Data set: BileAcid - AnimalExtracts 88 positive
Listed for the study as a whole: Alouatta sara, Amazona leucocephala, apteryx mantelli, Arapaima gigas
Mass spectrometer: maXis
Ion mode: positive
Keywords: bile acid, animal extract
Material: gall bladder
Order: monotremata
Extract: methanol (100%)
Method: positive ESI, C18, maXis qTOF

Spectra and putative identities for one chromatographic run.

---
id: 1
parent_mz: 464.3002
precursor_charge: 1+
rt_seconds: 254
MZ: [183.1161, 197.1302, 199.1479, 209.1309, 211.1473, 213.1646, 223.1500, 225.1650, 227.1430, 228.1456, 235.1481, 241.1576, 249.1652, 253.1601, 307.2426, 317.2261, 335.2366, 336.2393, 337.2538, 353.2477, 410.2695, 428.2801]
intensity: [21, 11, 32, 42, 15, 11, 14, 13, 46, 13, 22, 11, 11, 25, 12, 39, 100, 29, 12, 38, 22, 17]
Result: Ion C26H42NO6+, likely [M+H]+ of C26H41NO6; structure open. Likely class: Steroids and steroid derivatives.
Candidates for C26H41NO6 [M+H]+, with the chance of each: 7-oxo-glycodeoxycholate, CC(CCC(=O)NCC(=O)O)C1CCC2C3C(=O)CC4CC(O)CCC4(C)C3CC(O)C12C, p=0.49; other, p=0.51
Fragment ions: 183.1161: C14H15+; 199.1479: C15H19+; 211.1473: C16H19+; 213.1646: C16H21+; 227.1430: C16H19O+; 235.1481: C18H19+; 241.1576: C17H21O+; 307.2426: C23H31+; 317.2261: C24H29+; 335.2366: C24H31O+; 353.2477: C24H33O2+; 410.2695: C26H36NO3+ (3 H2O lost); 428.2801: C26H38NO4+ (2 H2O lost)

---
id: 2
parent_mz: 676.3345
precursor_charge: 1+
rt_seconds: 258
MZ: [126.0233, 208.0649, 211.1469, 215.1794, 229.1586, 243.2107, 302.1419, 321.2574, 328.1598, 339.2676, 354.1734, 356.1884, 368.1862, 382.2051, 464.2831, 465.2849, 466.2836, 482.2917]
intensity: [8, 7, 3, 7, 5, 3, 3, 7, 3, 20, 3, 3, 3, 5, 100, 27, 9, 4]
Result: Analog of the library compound (CC(CCC(=O)O)C1CCC2C3CCC4CC(OC5OC(C(=O)O)C(O)C(O)C5O)CCC4(C)C3CC(O)C12C); mass difference +107.0041, +C2H5NO2S. Ion C32H54NO12S+, neutral C32H53NO12S. Suggests taurine added as an amide. Treat the relationship as a lead only.
Fragment ions: 215.1794: C16H23+; 229.1586: C16H21O+; 243.2107: C18H27+; 302.1419: C14H24NO4S+; 321.2574: C24H33+; 328.1598: C12H26NO9+; 339.2676: C24H35O+; 354.1734: C18H28NO4S+; 356.1884: C18H30NO4S+; 382.2051: C20H32NO4S+; 464.2831: C26H42NO4S+; 466.2836: C22H44NO7S+

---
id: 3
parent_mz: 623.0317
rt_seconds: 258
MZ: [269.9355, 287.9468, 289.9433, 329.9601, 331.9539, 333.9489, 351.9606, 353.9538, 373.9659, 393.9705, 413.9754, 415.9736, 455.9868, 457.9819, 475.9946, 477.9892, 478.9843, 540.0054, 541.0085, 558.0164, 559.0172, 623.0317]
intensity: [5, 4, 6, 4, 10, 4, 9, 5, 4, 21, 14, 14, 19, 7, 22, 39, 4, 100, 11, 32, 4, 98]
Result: No annotation.

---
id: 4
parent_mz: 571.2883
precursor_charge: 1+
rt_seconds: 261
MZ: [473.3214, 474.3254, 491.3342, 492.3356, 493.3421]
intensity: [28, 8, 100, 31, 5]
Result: Ion C27H48NaO9S+, likely [M+Na]+ of C27H48O9S; structure open. Likely class: Steroids and steroid derivatives.
Candidates for C27H48O9S [M+Na]+, with the chance of each: 5beta-scymnol sulfate, CC(CCC(O)C(CO)COS(=O)(=O)O)C1CCC2C3C(O)CC4CC(O)CCC4(C)C3CC(O)C12C, p=0.30; other, p=0.70
Fragment ions: 491.3342: C27H48NaO6+ (SO3 lost)

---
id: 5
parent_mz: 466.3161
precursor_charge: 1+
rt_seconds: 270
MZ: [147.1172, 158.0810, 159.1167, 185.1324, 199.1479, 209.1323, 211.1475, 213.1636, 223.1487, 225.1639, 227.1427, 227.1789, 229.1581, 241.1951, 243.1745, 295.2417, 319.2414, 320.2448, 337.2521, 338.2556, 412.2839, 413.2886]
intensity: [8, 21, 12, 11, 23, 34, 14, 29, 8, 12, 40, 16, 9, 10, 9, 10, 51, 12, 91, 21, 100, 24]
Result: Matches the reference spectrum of glycocholic acid. Formula C26H43NO6, ion [M+H]+, structure O=C(CCC(C)C1CCC2C3C(O)CC4CC(O)CCC4(C)C3CC(O)C12C)NCC(=O)O. Compound class: Steroids and steroid derivatives.
Fragment ions: 147.1172: C11H15+; 158.0810: C7H12NO3+ (*C(C)CCC(=O)NCC(=O)O); 159.1167: C12H15+; 185.1324: C14H17+; 199.1479: C15H19+; 209.1323: C16H17+; 211.1475: C16H19+; 213.1636: C16H21+; 223.1487: C17H19+; 225.1639: C17H21+; 227.1427: C16H19O+; 227.1789: C17H23+; 229.1581: C16H21O+; 241.1951: C18H25+; 243.1745: C17H23O+; 319.2414: C24H31+; 337.2521: C24H33O+; 412.2839: C26H38NO3+ (3 H2O lost)

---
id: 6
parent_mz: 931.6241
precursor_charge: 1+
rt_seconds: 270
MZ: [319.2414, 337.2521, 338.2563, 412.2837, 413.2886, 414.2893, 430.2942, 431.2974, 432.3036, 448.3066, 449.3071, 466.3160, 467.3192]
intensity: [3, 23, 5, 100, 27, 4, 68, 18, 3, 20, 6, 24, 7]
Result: Ion formula C52H87N2O12+; adduct and structure open. Likely class: Steroids and steroid derivatives.
Candidates for C26H43NO6 [2M+H]+, with the chance of each: glycocholic acid, CC(CCC(=O)NCC(=O)O)C1CCC2C3C(O)CC4CC(O)CCC4(C)C3CC(O)C12C, p=0.30; other, p=0.70
Fragment ions: 337.2521: C24H33O+; 412.2837: C26H38NO3+; 430.2942: C26H40NO4+; 448.3066: C26H42NO5+; 466.3160: C26H44NO6+

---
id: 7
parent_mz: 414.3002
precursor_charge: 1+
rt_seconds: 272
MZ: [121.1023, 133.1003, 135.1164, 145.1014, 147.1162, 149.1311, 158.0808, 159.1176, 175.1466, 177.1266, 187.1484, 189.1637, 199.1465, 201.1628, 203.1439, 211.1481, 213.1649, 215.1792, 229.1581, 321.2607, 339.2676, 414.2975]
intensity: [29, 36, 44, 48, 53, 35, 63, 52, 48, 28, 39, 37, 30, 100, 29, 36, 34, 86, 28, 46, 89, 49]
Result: Ion formula C26H40NO3+; adduct and structure open. Likely class: Steroids and steroid derivatives. Possibly formed in the source.
Fragment ions: 133.1003: C10H13+; 135.1164: C10H15+; 145.1014: C11H13+; 147.1162: C11H15+; 158.0808: C7H12NO3+; 159.1176: C12H15+; 177.1266: C12H17O+; 187.1484: C14H19+; 189.1637: C14H21+; 201.1628: C15H21+; 211.1481: C16H19+; 215.1792: C16H23+; 229.1581: C16H21O+; 339.2676: C24H35O+ (C2H5NO2 lost); 414.2975: precursor

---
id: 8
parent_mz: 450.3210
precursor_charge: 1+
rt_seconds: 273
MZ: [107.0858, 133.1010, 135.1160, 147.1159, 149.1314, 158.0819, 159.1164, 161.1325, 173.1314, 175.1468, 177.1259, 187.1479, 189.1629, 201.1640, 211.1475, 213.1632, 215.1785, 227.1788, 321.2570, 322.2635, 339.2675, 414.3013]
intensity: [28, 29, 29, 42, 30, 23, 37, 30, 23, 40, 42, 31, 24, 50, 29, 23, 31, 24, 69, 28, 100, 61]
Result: [M+H]+ of C26H43NO5. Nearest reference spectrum Glycoursodeoxycholic acid, CC(CCC(=O)NCC(=O)O)C1CCC2C3C(O)CC4CC(O)CCC4(C)C3CCC12C; the fit is partial, so an isomer is as likely. The spectrum does not separate it from glycodeoxycholic acid (CC(CCC(=O)NCC(=O)O)C1CCC2C3CCC4CC(O)CCC4(C)C3CC(O)C12C). (Lipids and lipid-like molecules / Steroids and steroid derivatives).
Fragment ions: 107.0858: C8H11+; 133.1010: C10H13+; 135.1160: C10H15+; 147.1159: C11H15+; 158.0819: C7H12NO3+; 159.1164: C12H15+; 161.1325: C12H17+; 173.1314: C13H17+; 187.1479: C14H19+; 189.1629: C14H21+; 201.1640: C15H21+; 211.1475: C16H19+; 213.1632: C16H21+; 215.1785: C16H23+; 227.1788: C17H23+; 321.2570: C24H33+; 339.2675: C24H35O+; 414.3013: C26H40NO3+ (2 H2O lost)

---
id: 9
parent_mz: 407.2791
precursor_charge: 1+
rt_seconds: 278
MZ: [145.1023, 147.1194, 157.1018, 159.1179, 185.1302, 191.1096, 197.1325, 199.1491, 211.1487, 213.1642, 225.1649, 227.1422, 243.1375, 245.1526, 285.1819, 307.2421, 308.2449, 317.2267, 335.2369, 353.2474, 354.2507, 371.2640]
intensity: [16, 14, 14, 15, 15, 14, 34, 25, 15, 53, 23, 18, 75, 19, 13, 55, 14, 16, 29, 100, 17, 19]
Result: Neutral formula C24H38O5 ([M+H]+); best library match 3-alpha-7-beta-12-keto, SMILES CC(CCC(=O)O)C1CCC2C3C(O)CC4CC(O)CCC4(C)C3CC(=O)C12C. (Steroids and steroid derivatives).
Fragment ions: 157.1018: C12H13+; 197.1325: C15H17+; 211.1487: C16H19+; 213.1642: C16H21+; 245.1526: C16H21O2+; 307.2421: C23H31+; 317.2267: C24H29+ (H10O5 lost); 335.2369: C24H31O+ (H8O4 lost); 353.2474: C24H33O2+ (3 H2O lost)

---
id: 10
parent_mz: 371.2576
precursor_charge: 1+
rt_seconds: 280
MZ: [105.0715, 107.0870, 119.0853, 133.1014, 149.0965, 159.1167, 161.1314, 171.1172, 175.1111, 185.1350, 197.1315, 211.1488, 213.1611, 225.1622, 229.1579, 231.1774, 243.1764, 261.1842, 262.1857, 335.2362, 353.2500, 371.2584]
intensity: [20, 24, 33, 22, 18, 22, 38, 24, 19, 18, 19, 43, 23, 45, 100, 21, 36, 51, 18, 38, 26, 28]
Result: Ion formula C24H35O3+; adduct and structure open. Possibly formed in the source.
Fragment ions: 119.0853: C9H11+; 133.1014: C10H13+; 149.0965: C10H13O+; 159.1167: C12H15+; 161.1314: C12H17+; 171.1172: C13H15+; 175.1111: C12H15O+; 197.1315: C15H17+; 211.1488: C16H19+; 229.1579: C16H21O+; 261.1842: C17H25O2+; 335.2362: C24H31O+ (2 H2O lost); 371.2584: precursor

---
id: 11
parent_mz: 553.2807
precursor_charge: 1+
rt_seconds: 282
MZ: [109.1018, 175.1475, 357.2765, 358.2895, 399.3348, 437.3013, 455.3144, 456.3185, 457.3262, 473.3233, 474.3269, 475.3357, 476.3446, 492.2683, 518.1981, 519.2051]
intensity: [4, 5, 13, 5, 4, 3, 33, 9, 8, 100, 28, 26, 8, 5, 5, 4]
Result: Ion C27H46NaO8S+, likely [M+Na]+ of C27H46O8S; structure open. Likely class: Steroids and steroid derivatives.
Fragment ions: 175.1475: C13H19+; 357.2765: C22H38NaO2+; 455.3144: C27H44NaO4+ (H2O4S lost); 473.3233: C27H46NaO5+ (SO3 lost)

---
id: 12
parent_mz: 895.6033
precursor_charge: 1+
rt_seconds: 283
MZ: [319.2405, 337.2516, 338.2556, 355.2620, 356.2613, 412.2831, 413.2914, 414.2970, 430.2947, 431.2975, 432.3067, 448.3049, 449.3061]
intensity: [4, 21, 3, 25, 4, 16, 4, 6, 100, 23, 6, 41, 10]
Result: Ion formula C52H83N2O10+; adduct and structure open. Likely class: Steroids and steroid derivatives.
Fragment ions: 337.2516: C24H33O+; 355.2620: C24H35O2+; 412.2831: C26H38NO3+; 430.2947: C26H40NO4+; 448.3049: C26H42NO5+

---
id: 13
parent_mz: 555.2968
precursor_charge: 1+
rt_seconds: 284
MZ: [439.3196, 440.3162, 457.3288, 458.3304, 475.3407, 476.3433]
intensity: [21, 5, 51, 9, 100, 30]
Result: Ion C27H48NaO8S+, likely [M+Na]+ of C27H48O8S; structure open. Likely class: Steroids and steroid derivatives.
Fragment ions: 457.3288: C27H46NaO4+ (H2O4S lost); 475.3407: C27H48NaO5+ (SO3 lost)

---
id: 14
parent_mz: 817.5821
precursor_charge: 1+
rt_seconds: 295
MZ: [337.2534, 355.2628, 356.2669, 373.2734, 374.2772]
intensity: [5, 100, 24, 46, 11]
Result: Ion formula C48H81O10+; adduct and structure open. Likely class: Steroids and steroid derivatives.
Fragment ions: 337.2534: C24H33O+; 355.2628: C24H35O2+; 373.2734: C24H37O3+

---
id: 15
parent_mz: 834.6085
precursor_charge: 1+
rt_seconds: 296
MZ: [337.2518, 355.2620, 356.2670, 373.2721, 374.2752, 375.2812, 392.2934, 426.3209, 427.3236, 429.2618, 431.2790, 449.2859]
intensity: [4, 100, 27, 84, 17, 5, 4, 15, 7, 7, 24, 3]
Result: Ion formula C48H84NO10+; adduct and structure open. Likely class: Steroids and steroid derivatives.
Fragment ions: 337.2518: C24H33O+; 355.2620: C24H35O2+; 373.2721: C24H37O3+; 426.3209: C24H44NO5+; 429.2618: C26H37O5+; 431.2790: C26H39O5+

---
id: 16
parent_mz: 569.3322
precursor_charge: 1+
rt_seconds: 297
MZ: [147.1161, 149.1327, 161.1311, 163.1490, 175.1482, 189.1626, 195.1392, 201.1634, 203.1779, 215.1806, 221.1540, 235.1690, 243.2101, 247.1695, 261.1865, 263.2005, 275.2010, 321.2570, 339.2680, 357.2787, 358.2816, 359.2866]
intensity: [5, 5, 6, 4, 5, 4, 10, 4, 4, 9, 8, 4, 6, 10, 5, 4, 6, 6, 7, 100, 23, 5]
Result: [M+H]+ of C30H48O10: CC(CCC(=O)O)C1CCC2C3C(O)CC4CC(OC5OC(C(=O)O)C(O)C(O)C5O)CCC4(C)C3CCC12C, or an isomer much like it. Likely class: Steroids and steroid derivatives.
Fragment ions: 147.1161: C11H15+; 149.1327: C11H17+; 175.1482: C13H19+; 201.1634: C15H21+; 221.1540: C14H21O2+; 243.2101: C18H27+; 247.1695: C16H23O2+; 263.2005: C17H27O2+; 275.2010: C18H27O2+; 339.2680: C24H35O+; 357.2787: C24H37O2+

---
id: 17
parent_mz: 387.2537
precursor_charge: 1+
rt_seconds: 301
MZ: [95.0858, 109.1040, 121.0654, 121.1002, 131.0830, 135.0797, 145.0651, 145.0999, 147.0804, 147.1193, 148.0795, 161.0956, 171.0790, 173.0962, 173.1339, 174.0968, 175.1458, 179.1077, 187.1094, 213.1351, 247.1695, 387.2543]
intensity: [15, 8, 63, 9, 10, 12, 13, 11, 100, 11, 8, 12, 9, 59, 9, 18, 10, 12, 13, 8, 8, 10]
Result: Ion C24H35O4+, likely [M+H]+ of C24H34O4; structure open. Likely class: Steroids and steroid derivatives.
Candidates for C24H34O4 [M+H]+, with the chance of each: 7alpha-Hydroxy-3-oxochola-1,4-dien-24-oic Acid, CC(CCC(=O)O)C1CCC2C3C(O)CC4=CC(=O)C=CC4(C)C3CCC12C, p=0.17; CC12C=CC(=O)C=C1CCC1C2CCC2(C)C(C(CO)CCC(=O)O)CCC12, p=0.06; other, p=0.77
Fragment ions: 95.0858: C7H11+; 121.0654: C8H9O+; 121.1002: C9H13+; 135.0797: C9H11O+; 145.0651: C10H9O+; 147.0804: C10H11O+; 161.0956: C11H13O+; 173.0962: C12H13O+; 247.1695: C16H23O2+; 387.2543: precursor

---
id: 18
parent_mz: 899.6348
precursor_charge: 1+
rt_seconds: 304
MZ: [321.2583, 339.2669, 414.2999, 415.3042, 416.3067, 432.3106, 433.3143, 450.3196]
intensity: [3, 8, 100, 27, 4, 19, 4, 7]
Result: Ion formula C52H87N2O10+; adduct and structure open. Likely class: Steroids and steroid derivatives.
Candidates for C26H43NO5 [2M+H]+, with the chance of each: Glycoursodeoxycholic acid, CC(CCC(=O)NCC(=O)O)C1CCC2C3C(O)CC4CC(O)CCC4(C)C3CCC12C, p=0.30; glycodeoxycholic acid, CC(CCC(=O)NCC(=O)O)C1CCC2C3CCC4CC(O)CCC4(C)C3CC(O)C12C, p=0.06; Glycohyodeoxycholic acid, CC(CCC(=O)NCC(=O)O)C1CCC2C3CC(O)C4CC(O)CCC4(C)C3CCC12C, p=0.05; other, p=0.59
Fragment ions: 339.2669: C24H35O+; 414.2999: C26H40NO3+; 432.3106: C26H42NO4+; 450.3196: C26H44NO5+

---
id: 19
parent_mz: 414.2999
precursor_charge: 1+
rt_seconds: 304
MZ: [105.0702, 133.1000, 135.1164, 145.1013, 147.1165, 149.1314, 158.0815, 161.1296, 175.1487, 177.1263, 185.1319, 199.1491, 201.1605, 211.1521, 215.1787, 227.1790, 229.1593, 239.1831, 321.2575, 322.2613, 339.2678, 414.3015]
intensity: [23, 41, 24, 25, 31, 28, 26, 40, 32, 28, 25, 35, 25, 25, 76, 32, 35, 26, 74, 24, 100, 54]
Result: Ion formula C26H40NO3+; adduct and structure open. Likely class: Steroids and steroid derivatives. Possibly formed in the source.
Fragment ions: 105.0702: C8H9+; 135.1164: C10H15+; 145.1013: C11H13+; 147.1165: C11H15+; 149.1314: C11H17+; 158.0815: C7H12NO3+; 175.1487: C13H19+; 177.1263: C12H17O+; 185.1319: C14H17+; 215.1787: C16H23+; 227.1790: C17H23+; 229.1593: C16H21O+; 321.2575: C24H33+ (C2H7NO3 lost); 339.2678: C24H35O+ (C2H5NO2 lost); 414.3015: precursor

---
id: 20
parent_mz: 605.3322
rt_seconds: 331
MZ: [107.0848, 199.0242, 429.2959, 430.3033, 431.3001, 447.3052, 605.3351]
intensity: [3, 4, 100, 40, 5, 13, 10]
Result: Unknown.

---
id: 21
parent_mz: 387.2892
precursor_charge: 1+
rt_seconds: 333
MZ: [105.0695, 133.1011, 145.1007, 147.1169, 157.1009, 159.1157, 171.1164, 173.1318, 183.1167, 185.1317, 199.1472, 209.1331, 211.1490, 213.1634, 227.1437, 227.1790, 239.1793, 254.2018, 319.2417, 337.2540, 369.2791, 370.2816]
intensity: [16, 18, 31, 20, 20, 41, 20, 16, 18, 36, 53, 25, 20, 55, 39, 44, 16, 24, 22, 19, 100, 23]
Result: C25H42O5, seen as [M+H-2H2O]+; assigned to Cholic Acid, Methyl Ester, COC(=O)CCC(C)C1CCC2C3C(O)CC4CC(O)CCC4(C)C3CC(O)C12C. Likely class: Steroids and steroid derivatives.
Candidates for C25H42O5 [M+H-2H2O]+, with the chance of each: Cholic Acid, Methyl Ester, COC(=O)CCC(C)C1CCC2C3C(O)CC4CC(O)CCC4(C)C3CC(O)C12C, p=0.91; other, p=0.09
Fragment ions: 105.0695: C8H9+; 133.1011: C10H13+; 145.1007: C11H13+; 147.1169: C11H15+; 157.1009: C12H13+; 171.1164: C13H15+; 173.1318: C13H17+; 183.1167: C14H15+; 185.1317: C14H17+; 199.1472: C15H19+; 209.1331: C16H17+; 213.1634: C16H21+; 227.1437: C16H19O+; 227.1790: C17H23+; 239.1793: C18H23+; 254.2018: C19H26+•; 319.2417: C24H31+ (CH8O3 lost); 369.2791: C25H37O2+ (H2O lost)

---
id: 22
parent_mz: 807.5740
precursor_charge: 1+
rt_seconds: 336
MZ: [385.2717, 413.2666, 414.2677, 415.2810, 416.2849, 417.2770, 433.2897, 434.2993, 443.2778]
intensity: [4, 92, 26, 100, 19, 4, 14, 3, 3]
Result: Ion formula C48H80NaO8+; adduct and structure open. Likely class: Steroids and steroid derivatives.
Fragment ions: 413.2666: C24H38NaO4+; 415.2810: C24H40NaO4+; 433.2897: C33H37+

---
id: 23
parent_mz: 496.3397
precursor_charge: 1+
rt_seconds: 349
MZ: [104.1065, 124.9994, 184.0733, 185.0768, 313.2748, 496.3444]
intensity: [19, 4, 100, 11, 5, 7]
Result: Lipid: LPC 16:0 (C24H50NO7P, [M+H]+).
Fragment ions: 104.1065: C5H14NO+; 124.9994: C2H6O4P+; 184.0733: C5H15NO4P+; 496.3444: precursor

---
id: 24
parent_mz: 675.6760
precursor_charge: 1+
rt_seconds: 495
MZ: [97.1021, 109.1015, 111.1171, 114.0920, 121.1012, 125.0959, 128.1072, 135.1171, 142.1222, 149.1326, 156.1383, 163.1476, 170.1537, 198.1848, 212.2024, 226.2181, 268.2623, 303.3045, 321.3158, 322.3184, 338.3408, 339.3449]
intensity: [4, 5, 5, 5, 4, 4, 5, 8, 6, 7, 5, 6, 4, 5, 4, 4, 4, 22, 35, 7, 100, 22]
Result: Ion formula C44H87N2O2+; adduct and structure open. Likely class: Fatty Acyls.
Fragment ions: 109.1015: C8H13+; 111.1171: C8H15+; 114.0920: C6H12NO+; 121.1012: C9H13+; 125.0959: C8H13O+; 128.1072: C7H14NO+; 135.1171: C10H15+; 142.1222: C8H16NO+; 149.1326: C11H17+; 156.1383: C9H18NO+; 163.1476: C12H19+; 198.1848: C12H24NO+; 268.2623: C17H34NO+; 303.3045: C22H39+; 321.3158: C22H41O+; 338.3408: C22H44NO+

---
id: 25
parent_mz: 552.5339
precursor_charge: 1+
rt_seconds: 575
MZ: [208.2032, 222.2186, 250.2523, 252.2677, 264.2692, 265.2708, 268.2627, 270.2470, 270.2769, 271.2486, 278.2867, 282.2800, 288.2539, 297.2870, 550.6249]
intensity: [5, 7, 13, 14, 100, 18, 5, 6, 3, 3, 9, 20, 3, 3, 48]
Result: Fragments are those of a ceramide. Mass fits Cer 18:1;O2/17:0, C35H69NO3, as [M+H]+.
Fragment ions: 250.2523: C17H32N+; 252.2677: C17H34N+; 264.2692: C18H34N+; 268.2627: C17H34NO+
